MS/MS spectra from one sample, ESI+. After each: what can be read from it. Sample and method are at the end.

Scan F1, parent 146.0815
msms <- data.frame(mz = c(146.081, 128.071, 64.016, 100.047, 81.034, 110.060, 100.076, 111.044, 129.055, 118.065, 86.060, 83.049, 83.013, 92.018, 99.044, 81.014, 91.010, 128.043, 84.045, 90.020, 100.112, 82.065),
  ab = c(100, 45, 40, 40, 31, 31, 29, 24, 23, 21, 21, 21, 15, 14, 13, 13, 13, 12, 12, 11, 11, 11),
  ann = c("C6H12NO3+ (precursor)", "C6H10NO2+ loss of H2O", NA, NA, "C5H5O+ loss of CH7NO2", "C6H8NO+ loss of 2 H2O", "C5H10NO+ loss of CH2O2", "C6H7O2+ loss of H2O + NH3", "C6H9O3+ loss of NH3", NA, "C4H8NO+ loss of C2H4O2", "C5H7O+ loss of CH5NO2", "C4H3O2+ loss of C2H9NO", NA, "C5H7O2+ loss of CH5NO", NA, NA, NA, "C4H6NO+ loss of C2H6O2", "C2H4NO3+ loss of C4H8", NA, "C5H8N+ loss of CH2O2 + H2O"))
Annotation: The ion is C6H12NO3+. tR 0.3 min.

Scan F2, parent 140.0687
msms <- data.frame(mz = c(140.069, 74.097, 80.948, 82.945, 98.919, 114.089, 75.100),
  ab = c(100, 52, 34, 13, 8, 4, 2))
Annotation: Unassigned. tR 0.5 min.

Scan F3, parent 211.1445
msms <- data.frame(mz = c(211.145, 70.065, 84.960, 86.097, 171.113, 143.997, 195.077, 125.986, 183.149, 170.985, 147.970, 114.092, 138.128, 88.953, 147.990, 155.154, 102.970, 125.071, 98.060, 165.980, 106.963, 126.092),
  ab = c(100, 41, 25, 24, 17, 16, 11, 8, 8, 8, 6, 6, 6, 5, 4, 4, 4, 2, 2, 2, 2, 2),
  ann = c("C11H19N2O2+ (precursor)", "C4H8N+", NA, "C5H12N+", "C8H15N2O2+ loss of C3H4", NA, NA, NA, "C10H19N2O+ loss of CO", NA, NA, "C6H12NO+ loss of C5H7NO", "C9H16N+ loss of C2H3NO2", NA, NA, "C9H19N2+ loss of C2O2", NA, "C6H9N2O+ loss of C5H10O", "C5H8NO+", NA, NA, NA))
Annotation: The ion is C11H19N2O2+. tR 0.1 min.
Possible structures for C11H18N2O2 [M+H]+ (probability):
Cyclo(proline-leucine), CC(C)CC1NC(=O)C2CCCN2C1=O, p=35%
none of these, p=65%

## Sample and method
Organism: Staphylococcus aureus
Instrument: Q Exactive
Preparation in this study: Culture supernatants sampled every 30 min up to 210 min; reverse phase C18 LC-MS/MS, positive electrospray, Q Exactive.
This injection: material: culture supernatant; time: 150 min; medium: RPMI + 10% LB; method: C18 reverse phase, positive mode, Q Exactive
Study: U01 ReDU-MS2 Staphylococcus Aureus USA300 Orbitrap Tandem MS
Tags: RPMI, CA-MHB, Exo-metabolomics
MassIVE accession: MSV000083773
